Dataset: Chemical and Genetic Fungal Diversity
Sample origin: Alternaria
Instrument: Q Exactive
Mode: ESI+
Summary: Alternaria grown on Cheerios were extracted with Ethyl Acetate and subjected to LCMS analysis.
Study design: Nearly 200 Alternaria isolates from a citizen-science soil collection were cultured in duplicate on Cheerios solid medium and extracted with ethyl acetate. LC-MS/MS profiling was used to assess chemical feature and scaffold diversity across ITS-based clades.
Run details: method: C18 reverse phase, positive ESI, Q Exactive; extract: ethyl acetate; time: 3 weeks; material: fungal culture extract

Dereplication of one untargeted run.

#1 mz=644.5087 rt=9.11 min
peak 57.0702 67.8 (C4H9+)
peak 87.0441 11.1 (C4H7O2+)
peak 89.0597 100.0
peak 121.0649 42.7 (C8H9O+)
peak 133.0860 77.1
peak 147.0805 11.6 (C10H11O+)
peak 149.0961 9.3 (C10H13O+)
peak 165.0911 34.4 (C10H13O2+)
peak 177.1126 24.4
peak 209.1173 18.5 (C12H17O3+)
peak 233.1901 10.4 (C16H25O+)
peak 277.2163 26.7 (C18H29O2+)
peak 321.2422 7.4 (C20H33O3+)
peak 403.2325 44.9 (C20H35O8+)
peak 515.3580 69.9 (C28H51O8+)
peak 516.3618 12.2
peak 627.4818 8.9 (C36H67O8+ (NH3 lost))
peak 644.5129 22.3 (precursor)
Assignment: Likely formula C36H66O8 ([M+NH4]+, ion C36H70NO8+). Likely class: Benzene and substituted derivatives.
Possible structures for C36H66O8 [M+NH4]+ (probability): CC(C)(C)CC(C)(C)c1ccc(OCCOCCOCCOCCOCCOCCOCCO)c(C(C)(C)CC(C)(C)C)c1 (in silico) (16%); other (84%)

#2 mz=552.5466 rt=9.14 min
peak 72.0809 3.4
peak 112.1120 2.0
peak 113.0961 4.3 (C7H13O+)
peak 156.1384 9.7 (C9H18NO+)
peak 170.1540 94.4 (C10H20NO+)
peak 171.1575 4.6
peak 184.1697 2.8
peak 241.2274 2.1
peak 366.3730 7.7 (C24H48NO+)
peak 534.5378 2.0
peak 535.5223 3.0
peak 552.5471 100.0 (precursor)
Assignment: Likely formula C34H69N3O2 ([M+H]+, ion C34H70N3O2+). Likely class: Fatty Acyls.
Possible structures for C34H69N3O2 [M+H]+ (probability): CCCCCCCCCCCCCCCCCCCC(=O)NCCCCNCCCNC(=O)CCCCCC (in silico) (12%); other (88%)

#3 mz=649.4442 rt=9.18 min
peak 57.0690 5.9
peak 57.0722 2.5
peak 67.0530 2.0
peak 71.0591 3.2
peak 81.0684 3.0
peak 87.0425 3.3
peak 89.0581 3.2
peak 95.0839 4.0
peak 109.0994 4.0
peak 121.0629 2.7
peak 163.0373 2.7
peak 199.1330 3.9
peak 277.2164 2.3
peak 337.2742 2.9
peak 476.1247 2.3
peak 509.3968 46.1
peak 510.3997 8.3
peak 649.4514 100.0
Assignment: No annotation.

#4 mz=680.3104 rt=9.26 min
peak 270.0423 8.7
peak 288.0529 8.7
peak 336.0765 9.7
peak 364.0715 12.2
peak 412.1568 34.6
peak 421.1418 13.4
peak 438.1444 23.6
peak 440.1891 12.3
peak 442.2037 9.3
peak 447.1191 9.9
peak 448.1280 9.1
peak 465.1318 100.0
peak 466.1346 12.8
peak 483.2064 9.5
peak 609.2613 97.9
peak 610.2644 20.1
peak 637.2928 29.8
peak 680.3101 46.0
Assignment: Unassigned.

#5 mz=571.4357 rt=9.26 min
peak 55.0182 13.0 (C3H3O+)
peak 67.0544 32.9 (C5H7+)
peak 69.0700 10.5 (C5H9+)
peak 81.0700 47.1 (C6H9+)
peak 95.0856 42.6 (C7H11+)
peak 97.0649 66.8 (C6H9O+)
peak 107.0855 9.3 (C8H11+)
peak 109.1013 27.0 (C8H13+)
peak 121.1012 8.9
peak 123.1169 18.6 (C9H15+)
peak 133.1013 11.7 (C10H13+)
peak 135.1169 9.0 (C10H15+)
peak 147.1170 11.0 (C11H15+)
peak 149.0961 10.1 (C10H13O+)
peak 275.2006 100.0 (C18H27O2+)
peak 276.2040 8.8
peak 279.2319 12.6 (C18H31O2+)
peak 293.2112 59.6 (C18H29O3+)
Assignment: Ion formula probably C36H59O5+. Another ion of the same compound would help confirm this.

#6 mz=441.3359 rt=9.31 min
peak 69.0700 17.3 (C5H9+)
peak 81.0699 47.6 (C6H9+)
peak 93.0699 6.7 (C7H9+)
peak 95.0855 19.6 (C7H11+)
peak 107.0856 7.7 (C8H11+)
peak 109.1012 12.8 (C8H13+)
peak 121.1012 8.2
peak 123.1168 6.5 (C9H15+)
peak 135.1169 6.4 (C10H15+)
peak 137.1325 6.3 (C10H17+)
peak 139.0754 5.9 (C8H11O2+)
peak 163.0754 11.4 (C10H11O2+)
peak 165.0910 100.0 (C10H13O2+)
peak 166.0944 6.5
peak 181.0859 10.4 (C10H13O3+)
peak 205.1224 16.1 (C13H17O2+)
peak 423.3254 7.0 (C29H43O2+ (H2O lost))
peak 441.3359 9.6 (precursor)
Assignment: Likely formula C29H44O3 ([M+H]+, ion C29H45O3+). Likely class: Prenol lipids.
Possible structures for C29H44O3 [M+H]+ (probability): Vatiquinone, CC(C)=CCCC(C)=CCCC(C)=CCCC(C)(O)CCC1=C(C)C(=O)C(C)=C(C)C1=O (41%); 13'-hydroxy-alpha-tocotrienol, CC(=CCCC(C)=CCCC(C)=CCCC1(C)CCc2c(C)c(O)c(C)c(C)c2O1)CO (13%); CC(C)=CCCC(C)=CCCC(C)=CCCC1(C)CCc2c(CO)c(O)c(C)c(C)c2O1 (6%); other (40%)

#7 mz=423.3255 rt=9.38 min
peak 55.0546 6.9 (C4H7+)
peak 57.0702 17.7 (C4H9+)
peak 69.0700 100.0 (C5H9+)
peak 81.0700 22.4 (C6H9+)
peak 83.0856 30.0 (C6H11+)
peak 85.0648 45.7 (C5H9O+)
peak 95.0856 12.9 (C7H11+)
peak 107.0856 6.6 (C8H11+)
peak 109.1012 9.5 (C8H13+)
peak 125.1326 24.0 (C9H17+)
peak 135.1169 6.3 (C10H15+)
peak 165.0911 20.2 (C10H13O2+)
peak 171.1169 6.8 (C13H15+)
peak 173.0962 70.8 (C12H13O+)
peak 213.1275 6.5 (C15H17O+)
peak 265.1589 7.9 (C19H21O+)
peak 267.1743 8.0 (C19H23O+)
peak 423.3262 57.0 (precursor)
Assignment: Composition C29H43O2+; not identified further.
Possible structures for C29H42O2 [M+H]+ (probability): COC1CC2(C)C(CCC2C(C)C=CC(C)C(C)C)c2cc3c(c(C)c21)CC(=O)CC3 (in silico) (6%); COC1CC(C(C)C=CC(C)C(C)C)C2(C)CCC3C(=C12)C=CC1=CC(=O)CCC13C (5%); other (89%)

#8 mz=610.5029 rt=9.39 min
peak 67.0544 65.2 (C5H7+)
peak 69.0700 36.0 (C5H9+)
peak 81.0700 100.0 (C6H9+)
peak 93.0700 44.8 (C7H9+)
peak 95.0856 94.1 (C7H11+)
peak 107.0856 52.1 (C8H11+)
peak 109.1013 89.2 (C8H13+)
peak 119.0857 35.8 (C9H11+)
peak 121.1013 57.7
peak 133.1012 36.4 (C10H13+)
peak 135.1169 49.9 (C10H15+)
peak 149.1326 37.1 (C11H17+)
peak 173.1177 95.3 (C9H17O3+)
peak 184.1698 35.3 (C11H22NO+)
peak 261.2214 59.8 (C18H29O+)
peak 277.2163 38.9 (C18H29O2+)
peak 279.2322 43.8 (C18H31O2+)
peak 557.4558 55.3 (C36H61O4+ (2 H2O + NH3 lost))
Assignment: Composition C36H68NO6+; not identified further.
